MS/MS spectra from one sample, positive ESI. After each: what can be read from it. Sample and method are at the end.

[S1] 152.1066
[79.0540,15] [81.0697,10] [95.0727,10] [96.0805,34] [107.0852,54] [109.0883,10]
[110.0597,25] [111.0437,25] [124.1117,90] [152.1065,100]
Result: Ion formula C9H14NO+; adduct and structure open. Confidence 1.00. tR 2.8 min.

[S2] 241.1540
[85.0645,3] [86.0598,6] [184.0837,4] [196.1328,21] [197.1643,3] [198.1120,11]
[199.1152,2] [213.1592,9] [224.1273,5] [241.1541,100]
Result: Ion formula probably C12H21N2O3+. Confidence 0.77. tR 2.9 min.

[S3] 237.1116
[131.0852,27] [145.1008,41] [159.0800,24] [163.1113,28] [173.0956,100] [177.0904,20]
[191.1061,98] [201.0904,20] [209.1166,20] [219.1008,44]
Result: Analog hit: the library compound | CC(C(=O)O)=C1CCC2(C)CCC(=O)C(C)C2C1=O | [M+H]+ | delta -28.0313 | -C2H4. 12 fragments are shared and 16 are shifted. Likely C13H16O4, observed as [M+H]+. Treat the relationship as a lead only. tR 2.9 min.

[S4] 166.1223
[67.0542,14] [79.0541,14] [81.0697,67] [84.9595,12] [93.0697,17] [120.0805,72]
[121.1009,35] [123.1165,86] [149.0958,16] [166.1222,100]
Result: Ion formula C10H16NO+; adduct and structure open. Confidence 0.99. tR 2.9 min.

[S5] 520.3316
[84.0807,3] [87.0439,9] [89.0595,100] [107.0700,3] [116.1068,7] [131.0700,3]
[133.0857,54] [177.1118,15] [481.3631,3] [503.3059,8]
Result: Ion formula C22H50NO12+; adduct and structure open. Class: Organooxygen compounds. Confidence 0.98. tR 3.1 min.

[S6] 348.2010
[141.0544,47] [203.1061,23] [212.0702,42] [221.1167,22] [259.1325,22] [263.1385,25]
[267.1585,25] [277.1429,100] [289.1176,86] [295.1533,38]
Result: C16H30NO7+; most likely C16H26O7 as [M+NH4]+. No structure assigned. Confidence 0.99. tR 3.2 min.

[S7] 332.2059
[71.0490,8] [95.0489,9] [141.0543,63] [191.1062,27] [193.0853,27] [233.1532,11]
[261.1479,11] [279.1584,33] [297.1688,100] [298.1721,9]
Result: C16H30NO6+; most likely C16H26O6 as [M+NH4]+. No structure assigned. Confidence 0.99. tR 3.4 min.

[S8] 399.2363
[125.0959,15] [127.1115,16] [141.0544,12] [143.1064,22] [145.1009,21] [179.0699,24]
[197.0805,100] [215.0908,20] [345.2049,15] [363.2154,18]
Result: C21H35O7+; most likely C21H34O7 as [M+H]+. No structure assigned. Confidence 0.96. tR 3.5 min.

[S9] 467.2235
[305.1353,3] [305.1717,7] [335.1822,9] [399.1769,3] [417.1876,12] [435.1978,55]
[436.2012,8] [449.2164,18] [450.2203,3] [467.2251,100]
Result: C22H36NaO9+; most likely C22H36O9 as [M+Na]+. No structure assigned. Confidence 0.98. tR 3.5 min.

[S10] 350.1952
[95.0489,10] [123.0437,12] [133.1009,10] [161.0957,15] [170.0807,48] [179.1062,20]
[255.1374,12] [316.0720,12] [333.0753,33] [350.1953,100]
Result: Ion formula C19H28NO5+; adduct and structure open. Confidence 0.95. tR 3.6 min.

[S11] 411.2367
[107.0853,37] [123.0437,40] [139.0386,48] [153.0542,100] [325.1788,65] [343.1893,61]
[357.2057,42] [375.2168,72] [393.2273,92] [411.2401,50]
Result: Ion formula C22H35O7+; adduct and structure open. Confidence 0.99. tR 3.6 min.

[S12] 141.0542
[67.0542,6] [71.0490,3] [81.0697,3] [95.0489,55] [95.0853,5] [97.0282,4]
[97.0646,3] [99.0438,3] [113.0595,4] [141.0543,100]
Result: Level 3: related to the [M+H]+ ion of 2-(hydroxymethyl)benzoic acid, O=C(O)c1ccccc1CO, with -C (-12.0000 Da). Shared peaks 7, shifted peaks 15. That gives C7H8O3 ([M+H]+). The scaffold is a hypothesis. tR 3.6 min.

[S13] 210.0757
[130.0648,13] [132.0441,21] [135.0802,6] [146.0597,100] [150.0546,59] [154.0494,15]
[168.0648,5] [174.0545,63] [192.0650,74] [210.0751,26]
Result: C10H12NO4+; most likely C10H11NO4 as [M+H]+. No structure assigned. Confidence 0.96. tR 3.6 min.

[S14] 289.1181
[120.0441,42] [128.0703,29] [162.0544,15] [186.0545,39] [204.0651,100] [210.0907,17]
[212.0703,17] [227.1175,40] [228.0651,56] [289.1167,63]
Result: Ion formula probably C15H17N2O4+. Confidence 0.79. tR 3.6 min.

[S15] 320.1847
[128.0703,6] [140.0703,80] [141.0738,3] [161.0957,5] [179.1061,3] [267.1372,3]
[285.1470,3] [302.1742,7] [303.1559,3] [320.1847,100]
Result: Ion formula C18H26NO4+; adduct and structure open. Confidence 0.99. tR 3.7 min.

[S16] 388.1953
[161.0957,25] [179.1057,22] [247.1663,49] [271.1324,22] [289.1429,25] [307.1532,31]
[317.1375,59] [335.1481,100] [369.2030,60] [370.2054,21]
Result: C18H30NO8+; most likely C18H26O8 as [M+NH4]+. No structure assigned. Confidence 0.98. tR 3.7 min.

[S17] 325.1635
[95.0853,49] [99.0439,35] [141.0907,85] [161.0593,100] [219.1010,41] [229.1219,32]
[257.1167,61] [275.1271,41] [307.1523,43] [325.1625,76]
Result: Ion formula C17H25O6+; adduct and structure open. Confidence 0.99. tR 3.8 min.

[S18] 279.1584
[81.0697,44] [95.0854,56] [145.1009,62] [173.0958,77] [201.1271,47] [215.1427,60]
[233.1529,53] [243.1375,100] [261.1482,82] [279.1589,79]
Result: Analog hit: parthenolide | C=C1C(=O)OC2C1CCC(C)=CCCC1(C)OC21 | [M+H]+ | delta +30.0106 | +CH2O. 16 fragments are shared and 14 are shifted. Likely C16H22O4, observed as [M+H]+. The scaffold is a hypothesis. tR 3.8 min.

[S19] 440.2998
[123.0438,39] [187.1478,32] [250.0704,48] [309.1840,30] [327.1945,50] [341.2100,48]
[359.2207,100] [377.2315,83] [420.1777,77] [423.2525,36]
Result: C24H42NO6+; most likely C24H38O6 as [M+NH4]+. No structure assigned. Class: Prenol lipids. Confidence 0.96. tR 3.9 min.

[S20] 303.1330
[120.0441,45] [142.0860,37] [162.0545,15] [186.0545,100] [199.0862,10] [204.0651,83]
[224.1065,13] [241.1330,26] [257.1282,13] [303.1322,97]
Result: C16H19N2O4+; most likely C16H18N2O4 as [M+H]+. No structure assigned. Confidence 0.81. tR 3.9 min.

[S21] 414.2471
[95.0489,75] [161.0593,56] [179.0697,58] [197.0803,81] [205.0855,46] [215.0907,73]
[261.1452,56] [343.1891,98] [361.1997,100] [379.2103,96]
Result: C21H36NO7+; most likely C21H32O7 as [M+NH4]+. No structure assigned. Confidence 0.96. tR 4.1 min.

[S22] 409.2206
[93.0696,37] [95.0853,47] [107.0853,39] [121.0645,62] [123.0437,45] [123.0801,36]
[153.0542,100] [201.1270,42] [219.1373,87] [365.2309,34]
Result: C22H33O7+; most likely C22H32O7 as [M+H]+. No structure assigned. Confidence 0.95. tR 4.2 min.

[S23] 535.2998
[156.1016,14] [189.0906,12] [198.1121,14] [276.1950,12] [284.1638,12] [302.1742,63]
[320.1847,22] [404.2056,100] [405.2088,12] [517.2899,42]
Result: C28H43N2O8+ fits the precursor and fragments; [M+H]+ of C28H42N2O8. Structure not assigned. tR 4.3 min.

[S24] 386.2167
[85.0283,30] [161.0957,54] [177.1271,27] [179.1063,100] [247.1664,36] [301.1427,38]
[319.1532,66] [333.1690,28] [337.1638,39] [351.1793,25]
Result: C19H32NO7+; most likely C19H28O7 as [M+NH4]+. No structure assigned. Confidence 0.97. tR 4.3 min.

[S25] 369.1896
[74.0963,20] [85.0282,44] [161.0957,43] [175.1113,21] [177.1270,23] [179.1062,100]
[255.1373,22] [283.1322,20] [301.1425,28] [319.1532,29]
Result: Ion formula probably C19H29O7+. This ion alone may not settle the call. Confidence 0.86. tR 4.3 min.

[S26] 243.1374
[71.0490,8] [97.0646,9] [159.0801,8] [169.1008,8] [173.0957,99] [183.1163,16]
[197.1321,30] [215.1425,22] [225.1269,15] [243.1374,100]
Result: Ion formula C16H19O2+; adduct and structure open. Confidence 1.00. tR 4.3 min.

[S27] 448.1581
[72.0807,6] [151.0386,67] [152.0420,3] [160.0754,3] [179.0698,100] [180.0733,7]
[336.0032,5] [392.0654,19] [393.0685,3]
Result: Ion formula probably C22H26NO9+. Class: Depsides and depsidones. Confidence 0.81. tR 4.4 min.

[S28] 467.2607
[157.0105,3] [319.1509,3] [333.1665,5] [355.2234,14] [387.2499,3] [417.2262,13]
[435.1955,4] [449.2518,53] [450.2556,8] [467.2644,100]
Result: No confident match or formula. tR 4.4 min.

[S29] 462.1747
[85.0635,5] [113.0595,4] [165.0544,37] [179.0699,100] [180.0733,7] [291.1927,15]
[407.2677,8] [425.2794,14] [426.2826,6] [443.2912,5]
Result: Ion formula C23H28NO9+; adduct and structure open. Confidence 0.99. tR 4.4 min.

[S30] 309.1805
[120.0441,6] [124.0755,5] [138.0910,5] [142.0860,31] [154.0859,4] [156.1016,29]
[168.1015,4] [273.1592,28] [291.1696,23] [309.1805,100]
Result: Ion formula probably C16H25N2O4+. Confidence 0.59. tR 4.7 min.

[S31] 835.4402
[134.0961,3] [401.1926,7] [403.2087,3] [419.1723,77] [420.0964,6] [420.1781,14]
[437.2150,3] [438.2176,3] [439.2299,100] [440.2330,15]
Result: No annotation. tR 4.7 min.

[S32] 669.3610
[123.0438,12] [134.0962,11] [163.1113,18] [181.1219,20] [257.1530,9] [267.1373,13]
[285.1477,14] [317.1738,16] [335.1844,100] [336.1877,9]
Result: Ion formula C38H53O10+; adduct and structure open. Confidence 0.95. tR 4.7 min.

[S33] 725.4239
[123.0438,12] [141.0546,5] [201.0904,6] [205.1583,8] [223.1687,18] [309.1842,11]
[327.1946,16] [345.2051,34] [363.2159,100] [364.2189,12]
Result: Ion formula C42H61O10+; adduct and structure open. Confidence 0.92. tR 4.8 min.

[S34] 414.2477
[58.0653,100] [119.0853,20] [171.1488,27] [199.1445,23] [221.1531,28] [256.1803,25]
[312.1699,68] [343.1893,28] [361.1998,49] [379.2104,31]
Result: Ion formula C21H36NO7+; adduct and structure open. Confidence 0.98. tR 4.9 min.

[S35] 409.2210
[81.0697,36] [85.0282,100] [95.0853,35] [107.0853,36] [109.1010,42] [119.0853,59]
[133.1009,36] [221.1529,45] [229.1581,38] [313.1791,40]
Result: C22H33O7+; most likely C22H32O7 as [M+H]+. No structure assigned. Confidence 0.87. tR 5.0 min.

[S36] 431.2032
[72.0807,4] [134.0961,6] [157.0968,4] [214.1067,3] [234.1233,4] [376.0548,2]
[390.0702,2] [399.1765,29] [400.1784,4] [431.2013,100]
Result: C22H32NaO7+; most likely C22H32O7 as [M+Na]+. No structure assigned. Confidence 0.95. tR 5.1 min.

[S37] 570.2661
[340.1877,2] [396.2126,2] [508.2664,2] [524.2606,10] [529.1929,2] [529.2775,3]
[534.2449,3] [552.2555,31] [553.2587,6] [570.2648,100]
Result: C29H41NNaO9+; most likely C29H41NO9 as [M+Na]+. No structure assigned. Confidence 0.93. tR 5.1 min.

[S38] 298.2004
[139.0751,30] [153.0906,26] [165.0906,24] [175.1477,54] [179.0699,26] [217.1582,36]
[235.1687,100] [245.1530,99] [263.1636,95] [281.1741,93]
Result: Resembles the [M+NH4]+ spectrum of Ambrosic acid (C=C(C(=O)O)C1CC2(C)C(=O)CCC23OC1CC3C, m/z 282.1700); the precursor differs by +CH4. 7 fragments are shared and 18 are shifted. That gives C16H24O4 ([M+NH4]+). Treat the relationship as a lead only. tR 5.1 min.

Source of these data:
Organism: Alternaria
Instrument: Q Exactive
Time: 3 weeks
Method: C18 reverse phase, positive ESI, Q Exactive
Material: fungal culture extract
Extract: ethyl acetate
Project: Chemical and Genetic Fungal Diversity
Tags: LCMS, ALTERNARIA
